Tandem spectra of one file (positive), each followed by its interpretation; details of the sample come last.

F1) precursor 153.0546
79.0542,20 C6H7+ (C2H2O3 lost)
81.0699,13 C6H9+ (C2O3 lost)
83.0491,5 C5H7O+ (C3H2O2 lost)
93.0699,3
95.0491,3
97.0284,6 C5H5O2+ (C3H4O lost)
97.0648,3
107.0491,16 C7H7O+ (CH2O2 lost)
107.0855,5
109.0285,5 C6H5O2+ (C2H4O lost)
110.0600,40
111.0440,6 C6H7O2+ (C2H2O lost)
111.0634,5
111.0803,3
121.0284,7 C7H5O2+ (CH4O lost)
125.0233,100 C6H5O3+ (C2H4 lost)
125.0596,4
126.0266,4
135.0441,41 C8H7O2+ (H2O lost)
135.0915,38
136.0391,5
153.0546,24 C8H9O3+ precursor
ID: The ion is C8H9O3+. Retention time: 84 s.

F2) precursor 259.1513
151.0726,20
165.0882,100 C6H9N6+ (C3H10O3 lost)
166.0926,3
195.0988,72 C7H11N6O+ (C2H8O2 lost)
196.1025,3
227.1250,23 C8H15N6O2+ (CH4O lost)
231.0649,2
ID: Likely formula C9H18N6O3 ([M+H]+, ion C9H19N6O3+). Likely class: Triazines. Retention time: 86 s.
Ranked candidates for C9H18N6O3 [M+H]+: 45% COCNc1nc(NCOC)nc(NCOC)n1; 24% COCNc1nc(N)nc(N(COC)COC)n1; 31% not listed

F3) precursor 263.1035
67.0543,5 C5H7+
69.0699,3
81.0699,9 C6H9+
91.0542,38 C7H7+
95.0855,8 C7H11+
97.0647,4
109.1011,6
115.0754,5 C6H11O2+
121.1011,3
130.0651,16 C9H8N+
133.1011,3
147.0913,3
157.0759,6 C10H9N2+
158.0600,4 C10H8NO+
175.0865,46 C10H11N2O+ (C3H4O3 lost)
181.0857,5 C10H13O3+ (C3H2N2O lost)
203.0815,65 C11H11N2O2+ (C2H4O2 lost)
204.0851,3
245.0921,100 C13H13N2O3+ (H2O lost)
245.2262,10
246.0955,7
263.0996,11 C13H15N2O4+ precursor
ID: Likely formula C13H14N2O4 ([M+H]+, ion C13H15N2O4+). Likely class: Carboxylic acids and derivatives. Retention time: 87 s.
Ranked candidates for C13H14N2O4 [M+H]+: 46% O=C(O)CC1NC(=O)C(Cc2ccccc2)NC1=O; 54% not listed

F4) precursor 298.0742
130.0651,10 C9H8N+
164.0527,7 C9H10NS+
173.0835,10
176.0703,2
180.0477,3
192.0478,3
194.0269,3
195.0348,3
206.0634,47 C11H12NOS+ (C2H4O4 lost)
207.0665,3
210.0582,8 C10H12NO2S+ (C3H4O3 lost)
234.0581,7 C12H12NO2S+ (CH2O2 + H2O lost)
238.0530,4
252.0687,100 C12H14NO3S+ (CH2O2 lost)
253.0719,7
280.0637,3
298.0741,33 C13H16NO5S+ precursor
ID: Likely formula C13H15NO5S ([M+H]+, ion C13H16NO5S+). Retention time: 87 s.

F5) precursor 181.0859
55.0182,9 C3H3O+
67.0543,14 C5H7+
69.0336,11 C4H5O+
79.0542,25 C6H7+
83.0491,12 C5H7O+ (C5H6O2 lost)
91.0542,14 C7H7+ (C3H6O3 lost)
93.0699,29 C7H9+ (C3H4O3 lost)
95.0491,31 C6H7O+ (C4H6O2 lost)
97.0284,26 C5H5O2+ (C5H8O lost)
97.0648,11 C6H9O+ (C4H4O2 lost)
107.0491,27 C7H7O+ (C3H6O2 lost)
107.0855,27 C8H11+ (C2H2O3 lost)
111.0441,11 C6H7O2+ (C4H6O lost)
117.0698,25 C9H9+ (CH2O2 + H2O lost)
119.0492,15 C8H7O+ (C2H6O2 lost)
121.0648,94 C8H9O+ (C2H4O2 lost)
135.0804,100 C9H11O+ (CH2O2 lost)
137.0597,17 C8H9O2+ (C2H4O lost)
138.0186,13
145.0647,14 C10H9O+ (2 H2O lost)
163.0753,45 C10H11O2+ (H2O lost)
181.0856,64 C10H13O3+ precursor
ID: The ion is C10H13O3+. Retention time: 89 s.

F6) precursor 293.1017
55.9347,13
69.0336,4 C4H5O+
72.9372,4
90.9477,5
109.0648,7
161.9613,4
165.9712,4
183.9818,4
187.9768,5
201.0908,8 C13H13O2+ (C2H4O4 lost)
211.0757,4 C14H11O2+ (CH6O4 lost)
213.0909,5 C14H13O2+ (CH4O4 lost)
226.0285,8
229.0858,24 C14H13O3+ (CH2O2 + H2O lost)
231.1019,4 C14H15O3+ (CH2O3 lost)
239.0701,7 C15H11O3+ (3 H2O lost)
257.0807,100 C15H13O4+ (2 H2O lost)
258.0840,8
270.0428,6
275.0914,32 C15H15O5+ (H2O lost)
288.0530,7
293.1023,6 C15H17O6+ precursor
ID: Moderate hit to Altenuene, COc1cc(O)c2c(c1)C1=CC(O)C(O)CC1(C)OC2=O; C15H16O6 as [M+H]+. The formula is firmer than the structure. Belongs to Organoheterocyclic compounds > Benzopyrans. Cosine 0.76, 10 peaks. Retention time: 89 s.

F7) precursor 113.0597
53.0026,2
57.0338,3 C3H5O+ (C3H4O lost)
67.0543,23 C5H7+ (CH2O2 lost)
68.0496,8
69.0336,57 C4H5O+ (C2H4O lost)
69.0699,5 C5H9+ (CO2 lost)
70.0288,10
71.0492,21 C4H7O+ (C2H2O lost)
72.9371,15
79.0542,5
85.0284,3 C4H5O2+ (C2H4 lost)
85.0647,5 C5H9O+ (CO lost)
86.0599,2
90.9477,9
95.0127,8
95.0491,15 C6H7O+ (H2O lost)
95.0855,3
96.0080,5
96.0807,8
97.0649,3
108.9584,2
113.0597,100 C6H9O2+ precursor
ID: The ion is C6H9O2+. Retention time: 90 s.
Ranked candidates for C6H10O3 [M+H-H2O]+: 14% (Hydroxyethyl)methacrylate, C=C(C)C(=O)OCCO; 86% not listed

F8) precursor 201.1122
56.9655,20
67.0543,26 C5H7+
79.0542,31 C6H7+
81.0698,22 C6H9+
93.0699,30 C7H9+
95.0491,16 C6H7O+
95.0855,19 C7H11+
97.0648,13 C6H9O+
109.1011,17 C8H13+ (C2H4O4 lost)
119.0855,30 C9H11+ (CH6O4 lost)
121.0648,14 C8H9O+ (C2H8O3 lost)
121.1011,16 C9H13+ (CH4O4 lost)
123.0202,18
123.0803,18 C8H11O+ (C2H6O3 lost)
137.0961,41 C9H13O+ (CH2O2 + H2O lost)
139.0751,14 C8H11O2+ (C2H6O2 lost)
147.0804,26 C10H11O+ (3 H2O lost)
155.0963,13
165.0910,100 C10H13O2+ (2 H2O lost)
182.0890,13
183.1023,66 C10H15O3+ (H2O lost)
201.1110,39 C10H17O4+ precursor
ID: The ion is C10H17O4+. Retention time: 91 s.

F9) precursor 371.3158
55.0546,6 C4H7+
57.0702,21 C4H9+ (*CCCC)
71.0856,28 C5H11+
83.0491,8 C5H7O+
91.0572,4
97.1010,4
101.0597,59 C5H9O2+
111.0440,52 C6H7O2+
121.0284,6
123.0801,3
129.0546,82 C6H9O3+
147.0651,100 C6H11O4+
148.0686,4
ID: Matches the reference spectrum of Di(2-ethylhexyl) adipate. Formula C22H42O4, ion [M+H]+, structure CCCCC(CC)COC(=O)CCCCC(=O)OCC(CC)CCCC. (Lipids and lipid-like molecules > Fatty Acyls). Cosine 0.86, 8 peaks. Retention time: 94 s.

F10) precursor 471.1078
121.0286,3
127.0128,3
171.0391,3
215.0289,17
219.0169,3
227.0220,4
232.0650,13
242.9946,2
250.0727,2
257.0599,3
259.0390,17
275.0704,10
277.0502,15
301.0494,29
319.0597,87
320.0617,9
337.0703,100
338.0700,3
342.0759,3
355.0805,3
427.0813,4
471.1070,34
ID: No annotation. Retention time: 95 s.

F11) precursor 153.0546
79.0178,3
79.0542,17 C6H7+ (C2H2O3 lost)
81.0698,12 C6H9+ (C2O3 lost)
83.0491,3
97.0284,5 C5H5O2+ (C3H4O lost)
107.0491,9 C7H7O+ (CH2O2 lost)
107.0855,2
109.0284,4
110.0600,2
125.0232,100 C6H5O3+ (C2H4 lost)
126.0266,4
135.0440,39 C8H7O2+ (H2O lost)
135.0916,4
136.0475,2
153.0545,19 C8H9O3+ precursor
ID: The ion is C8H9O3+. Retention time: 95 s.

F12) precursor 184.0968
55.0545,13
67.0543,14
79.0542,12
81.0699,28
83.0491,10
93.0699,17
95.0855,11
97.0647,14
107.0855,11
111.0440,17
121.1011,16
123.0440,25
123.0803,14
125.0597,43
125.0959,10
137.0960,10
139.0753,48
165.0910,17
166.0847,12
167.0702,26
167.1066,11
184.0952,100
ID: Unknown. Retention time: 96 s.

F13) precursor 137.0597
53.0389,4
55.0182,4 C3H3O+ (C5H6O lost)
67.0543,6 C5H7+ (C3H2O2 lost)
79.0542,5 C6H7+ (C2H2O2 lost)
81.0699,12 C6H9+ (C2O2 lost)
91.0542,41 C7H7+ (CH2O2 lost)
92.0575,3
93.0699,3
95.0491,49 C6H7O+ (C2H2O lost)
96.0525,3
108.0524,2
109.0284,13 C6H5O2+ (C2H4 lost)
109.0647,11 C7H9O+ (CO lost)
119.0491,100 C8H7O+ (H2O lost)
120.0441,4
120.0524,7
127.0389,7
137.0597,27 C8H9O2+ precursor
ID: The ion is C8H9O2+. Retention time: 96 s.

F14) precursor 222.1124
60.0446,7 C2H6NO+
82.0651,7 C5H8N+
84.0808,13 C5H10N+
86.0600,11 C4H8NO+
91.0541,8 C7H7+
96.0807,9 C6H10N+
97.0886,78
107.0490,6 C7H7O+
107.0855,9 C8H11+
117.0699,18 C9H9+
119.0855,9 C9H11+
120.0807,11 C8H10N+
134.0964,14 C9H12N+ (C3H4O3 lost)
135.0804,46 C9H11O+ (C3H5NO2 lost)
138.0549,6 C7H8NO2+ (C5H8O lost)
139.0992,18
145.0648,18 C10H9O+ (C2H7NO2 lost)
162.0912,42 C10H12NO+ (C2H4O2 lost)
163.0753,29 C10H11O2+ (C2H5NO lost)
180.1018,100 C10H14NO2+ (C2H2O lost)
181.1051,7
222.1124,69 C12H16NO3+ precursor
ID: The ion is C12H16NO3+. Retention time: 98 s.

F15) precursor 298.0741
130.0650,6 C9H8N+
164.0526,4
173.0835,6
206.0634,34 C11H12NOS+ (C2H4O4 lost)
207.0667,2
210.0581,5 C10H12NO2S+ (C3H4O3 lost)
234.0581,5 C12H12NO2S+ (CH2O2 + H2O lost)
238.0531,3
252.0687,100 C12H14NO3S+ (CH2O2 lost)
253.0719,7
280.0637,3
298.0741,41 C13H16NO5S+ precursor
ID: Likely formula C13H15NO5S ([M+H]+, ion C13H16NO5S+). Retention time: 98 s.

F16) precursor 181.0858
55.0181,7 C3H3O+
67.0543,12 C5H7+
69.0336,13 C4H5O+
79.0542,19 C6H7+
83.0491,14 C5H7O+ (C5H6O2 lost)
91.0542,10 C7H7+ (C3H6O3 lost)
93.0335,10 C6H5O+ (C4H8O2 lost)
93.0699,28 C7H9+ (C3H4O3 lost)
95.0491,39 C6H7O+ (C4H6O2 lost)
97.0284,31 C5H5O2+ (C5H8O lost)
107.0491,22 C7H7O+ (C3H6O2 lost)
107.0855,25 C8H11+ (C2H2O3 lost)
111.0440,14 C6H7O2+ (C4H6O lost)
117.0698,19 C9H9+ (CH2O2 + H2O lost)
121.0647,55 C8H9O+ (C2H4O2 lost)
125.0234,7 C6H5O3+ (C4H8 lost)
135.0442,8 C8H7O2+ (C2H6O lost)
135.0804,100 C9H11O+ (CH2O2 lost)
139.0390,7 C7H7O3+ (C3H6 lost)
145.0648,10 C10H9O+ (2 H2O lost)
163.0753,32 C10H11O2+ (H2O lost)
181.0857,43 C10H13O3+ precursor
ID: The ion is C10H13O3+. Retention time: 100 s.

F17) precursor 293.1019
55.9347,3
69.0335,3
109.0648,3
197.0599,3 C13H9O2+ (C2H8O4 lost)
198.0671,3
201.0908,7 C13H13O2+ (C2H4O4 lost)
208.9908,3
211.0759,4 C14H11O2+ (CH6O4 lost)
213.0908,5 C14H13O2+ (CH4O4 lost)
229.0859,22 C14H13O3+ (CH2O2 + H2O lost)
231.1008,4 C14H15O3+ (CH2O3 lost)
239.0704,6 C15H11O3+ (3 H2O lost)
243.0645,3
247.0970,3 C14H15O4+ (CH2O2 lost)
253.0161,3
257.0806,100 C15H13O4+ (2 H2O lost)
258.0842,8
270.0414,6
275.0912,32 C15H15O5+ (H2O lost)
276.0954,3
288.0526,7
293.1006,7 C15H17O6+ precursor
ID: [M+H]+ of C15H16O6. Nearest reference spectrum Altenuene, C1=C2c3cc(OC)cc(O)c3C(=O)OC2(C)CC(O)C1O; the fit is partial, so an isomer is as likely. Class: Benzopyrans. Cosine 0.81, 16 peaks. Retention time: 100 s.

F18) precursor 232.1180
57.0338,12 C3H5O+
71.0492,27 C4H7O+
83.0491,15 C5H7O+
85.0283,15 C4H5O2+
86.0963,24
95.0491,55 C6H7O+
99.0441,26 C5H7O2+
109.0284,13 C6H5O2+
111.0440,12 C6H7O2+
121.0283,14 C7H5O2+
126.0914,23
128.1069,28
137.0597,100 C8H9O2+ (C2H9NO3 lost)
139.0389,14 C7H7O3+ (C3H11NO2 lost)
151.0390,18 C8H7O3+ (C2H11NO2 lost)
153.0787,12 C8H11NO2+•
155.0700,13 C8H11O3+ (C2H7NO2 lost)
172.0967,18 C8H14NO3+ (C2H4O2 lost)
177.0907,12
179.0703,12 C10H11O3+ (2 H2O + NH3 lost)
190.1071,24 C8H16NO4+ (C2H2O lost)
197.0809,29 C10H13O4+ (H2O + NH3 lost)
ID: The ion is C10H18NO5+. Retention time: 101 s.

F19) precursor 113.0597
53.0025,2
57.0338,3 C3H5O+ (C3H4O lost)
67.0543,20 C5H7+ (CH2O2 lost)
68.0496,7
69.0336,57 C4H5O+ (C2H4O lost)
69.0700,5 C5H9+ (CO2 lost)
70.0288,8
71.0128,2
71.0492,23 C4H7O+ (C2H2O lost)
72.9371,16
79.0543,4
85.0284,3 C4H5O2+ (C2H4 lost)
85.0647,4 C5H9O+ (CO lost)
86.0601,2
90.9477,10
95.0128,7
95.0491,13 C6H7O+ (H2O lost)
95.0856,3
96.0079,5
96.0807,7
108.9582,3
113.0597,100 C6H9O2+ precursor
ID: The ion is C6H9O2+. Retention time: 102 s.
Ranked candidates for C6H10O3 [M+H-H2O]+: 14% (Hydroxyethyl)methacrylate, C=C(C)C(=O)OCCO; 86% not listed

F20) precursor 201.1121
56.9651,20
67.0544,25 C5H7+
79.0542,31 C6H7+
81.0699,18 C6H9+
85.0284,22 C4H5O2+
93.0699,32 C7H9+
95.0855,21 C7H11+
97.0648,16 C6H9O+
99.0440,26 C5H7O2+
101.0233,33 C4H5O3+
109.1012,21 C8H13+ (C2H4O4 lost)
111.0804,21 C7H11O+ (C3H6O3 lost)
119.0856,36 C9H11+ (CH6O4 lost)
121.0648,16 C8H9O+ (C2H8O3 lost)
121.1012,16 C9H13+ (CH4O4 lost)
123.0803,19 C8H11O+ (C2H6O3 lost)
137.0961,46 C9H13O+ (CH2O2 + H2O lost)
139.0753,30 C8H11O2+ (C2H6O2 lost)
147.0804,29 C10H11O+ (3 H2O lost)
165.0911,100 C10H13O2+ (2 H2O lost)
183.1023,69 C10H15O3+ (H2O lost)
201.1111,41 C10H17O4+ precursor
ID: The ion is C10H17O4+. Retention time: 102 s.

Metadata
Species: Alternaria
Acquired on: Q Exactive
Study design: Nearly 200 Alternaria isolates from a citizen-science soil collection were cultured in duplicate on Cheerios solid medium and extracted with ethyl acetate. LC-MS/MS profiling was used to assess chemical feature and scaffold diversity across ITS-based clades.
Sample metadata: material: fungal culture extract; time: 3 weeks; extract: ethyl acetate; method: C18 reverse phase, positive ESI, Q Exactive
Study: Chemical and Genetic Fungal Diversity
